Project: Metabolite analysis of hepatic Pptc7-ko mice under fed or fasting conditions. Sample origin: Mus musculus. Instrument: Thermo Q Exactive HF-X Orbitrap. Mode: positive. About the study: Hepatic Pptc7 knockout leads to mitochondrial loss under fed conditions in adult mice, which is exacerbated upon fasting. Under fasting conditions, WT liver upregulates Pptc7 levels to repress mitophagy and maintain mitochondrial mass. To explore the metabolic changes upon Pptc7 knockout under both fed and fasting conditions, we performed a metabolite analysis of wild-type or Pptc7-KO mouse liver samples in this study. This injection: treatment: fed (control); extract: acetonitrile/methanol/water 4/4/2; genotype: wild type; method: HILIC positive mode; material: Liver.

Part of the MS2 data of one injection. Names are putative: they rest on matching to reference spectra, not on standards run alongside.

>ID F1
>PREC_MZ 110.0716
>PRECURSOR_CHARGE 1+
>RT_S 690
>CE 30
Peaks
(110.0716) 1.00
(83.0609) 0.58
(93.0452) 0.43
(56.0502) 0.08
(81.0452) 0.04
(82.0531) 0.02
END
Ion C5H8N3+, likely [M+H]+ of C5H7N3; structure open. Estimated probability 0.91.
Peak assignments: 110.0716 = C5H8N3+ (precursor); 93.0452 = C5H5N2+; 83.0609 = C4H7N2+; 81.0452 = C4H5N2+; 56.0502 = C3H6N+

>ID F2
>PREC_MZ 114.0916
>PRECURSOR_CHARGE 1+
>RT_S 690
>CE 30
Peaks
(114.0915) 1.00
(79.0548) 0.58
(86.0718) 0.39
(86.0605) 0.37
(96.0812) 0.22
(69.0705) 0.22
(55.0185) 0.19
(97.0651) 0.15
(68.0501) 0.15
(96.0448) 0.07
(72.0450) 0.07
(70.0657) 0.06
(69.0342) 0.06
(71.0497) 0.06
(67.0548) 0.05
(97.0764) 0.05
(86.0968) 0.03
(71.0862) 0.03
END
The ion is C6H12NO+. Estimated probability 0.98.
Peak assignments: 114.0915 = C6H12NO+ (precursor); 97.0651 = C6H9O+; 96.0812 = C6H10N+; 86.0968 = C5H12N+; 86.0605 = C4H8NO+; 79.0548 = C6H7+; 72.0450 = C3H6NO+; 71.0862 = C5H11+; 71.0497 = C4H7O+; 70.0657 = C4H8N+; 69.0705 = C5H9+; 69.0342 = C4H5O+; 68.0501 = C4H6N+; 67.0548 = C5H7+; 55.0185 = C3H3O+
Candidates for C6H11NO [M+H]+, with the chance of each: 2,3,4,5-tetrahydro-1H-azepin-7-ol, OC1=CCCCCN1 (0.05); 2-iminohexanal, CCCCC(=N)C=O (0.05); other (0.90)

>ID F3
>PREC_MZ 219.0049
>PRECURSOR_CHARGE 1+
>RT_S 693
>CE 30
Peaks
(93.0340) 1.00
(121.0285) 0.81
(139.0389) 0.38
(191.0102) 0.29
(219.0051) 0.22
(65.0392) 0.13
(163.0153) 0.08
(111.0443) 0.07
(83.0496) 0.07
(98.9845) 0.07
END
Best ion formula, uncertain: C7H8O6P+. Estimated probability 0.83.
Peak assignments: 219.0051 = C7H8O6P+ (precursor); 191.0102 = C6H8O5P+; 163.0153 = C5H8O4P+; 139.0389 = C7H7O3+; 121.0285 = C7H5O2+; 111.0443 = C6H7O2+; 98.9845 = H4O4P+; 93.0340 = C6H5O+; 83.0496 = C5H7O+; 65.0392 = C5H5+

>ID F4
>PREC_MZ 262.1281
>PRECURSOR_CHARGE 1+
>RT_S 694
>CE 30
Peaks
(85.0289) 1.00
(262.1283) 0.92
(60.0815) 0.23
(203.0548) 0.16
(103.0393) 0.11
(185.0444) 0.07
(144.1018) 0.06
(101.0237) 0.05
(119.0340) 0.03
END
C11H19NO6, seen as [M+H]+: CAR 4:1;O2. Only the carbons, unsaturation and extra oxygens of the chain are known. (acylcarnitine).
Peak assignments: 262.1283 = C11H20NO6+ (precursor); 203.0548 = C8H11O6+; 185.0444 = C8H9O5+; 144.1018 = C7H14NO2+; 103.0393 = C4H7O3+; 101.0237 = C4H5O3+; 85.0289 = C4H5O2+; 60.0815 = C3H10N+

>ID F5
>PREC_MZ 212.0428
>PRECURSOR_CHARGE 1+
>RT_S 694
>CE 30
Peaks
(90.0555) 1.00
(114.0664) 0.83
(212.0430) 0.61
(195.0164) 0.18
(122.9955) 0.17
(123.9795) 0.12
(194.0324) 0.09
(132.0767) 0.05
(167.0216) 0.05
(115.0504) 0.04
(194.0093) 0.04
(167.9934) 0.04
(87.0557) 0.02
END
Phosphocreatine, C4H10N3O5P, [M+H]+, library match (level 2). SMILES CN(CC(=O)O)C(=N)NP(=O)(O)O. Class: Carboxylic acids and derivatives.
Peak assignments: 212.0430 = C4H11N3O5P+ (precursor); 195.0164 = C4H8N2O5P+; 194.0324 = C4H9N3O4P+; 167.0216 = C3H8N2O4P+; 132.0767 = C4H10N3O2+; 123.9795 = CH3NO4P+; 115.0504 = C4H7N2O2+; 114.0664 = C4H8N3O+; 90.0555 = C3H8NO2+; 87.0557 = C3H7N2O+

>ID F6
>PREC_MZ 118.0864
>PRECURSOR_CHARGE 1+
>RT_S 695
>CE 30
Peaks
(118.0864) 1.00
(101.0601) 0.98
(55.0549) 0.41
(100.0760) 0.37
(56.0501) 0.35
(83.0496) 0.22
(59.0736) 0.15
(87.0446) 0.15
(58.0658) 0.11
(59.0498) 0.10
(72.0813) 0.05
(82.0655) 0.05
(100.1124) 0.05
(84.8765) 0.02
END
The ion is C5H12NO2+. Class: Fatty Acyls. Possibly formed in the source. Estimated probability 1.00.
Peak assignments: 118.0864 = C5H12NO2+ (precursor); 101.0601 = C5H9O2+; 100.0760 = C5H10NO+; 87.0446 = C4H7O2+; 83.0496 = C5H7O+; 82.0655 = C5H8N+; 72.0813 = C4H10N+; 59.0498 = C3H7O+; 58.0658 = C3H8N+; 56.0501 = C3H6N+; 55.0549 = C4H7+

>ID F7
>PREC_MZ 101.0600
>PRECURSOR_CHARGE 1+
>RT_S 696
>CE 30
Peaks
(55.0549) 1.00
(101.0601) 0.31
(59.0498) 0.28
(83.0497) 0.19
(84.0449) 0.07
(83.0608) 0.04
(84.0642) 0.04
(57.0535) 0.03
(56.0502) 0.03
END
Ion C5H9O2+, likely [M+H]+ of C5H8O2; structure open. Estimated probability 0.91.
Peak assignments: 101.0601 = C5H9O2+ (precursor); 83.0497 = C5H7O+; 59.0498 = C3H7O+; 55.0549 = C4H7+
Candidates for C5H8O2 [M+H]+, with the chance of each: 5-valerolactone, O=C1CCCCO1 (0.26); other (0.74)

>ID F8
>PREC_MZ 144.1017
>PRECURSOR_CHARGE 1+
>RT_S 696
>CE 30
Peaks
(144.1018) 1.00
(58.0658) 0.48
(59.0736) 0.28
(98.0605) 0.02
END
The ion is C7H14NO2+. Estimated probability 1.00.
Peak assignments: 144.1018 = C7H14NO2+ (precursor); 98.0605 = C5H8NO+; 58.0658 = C3H8N+
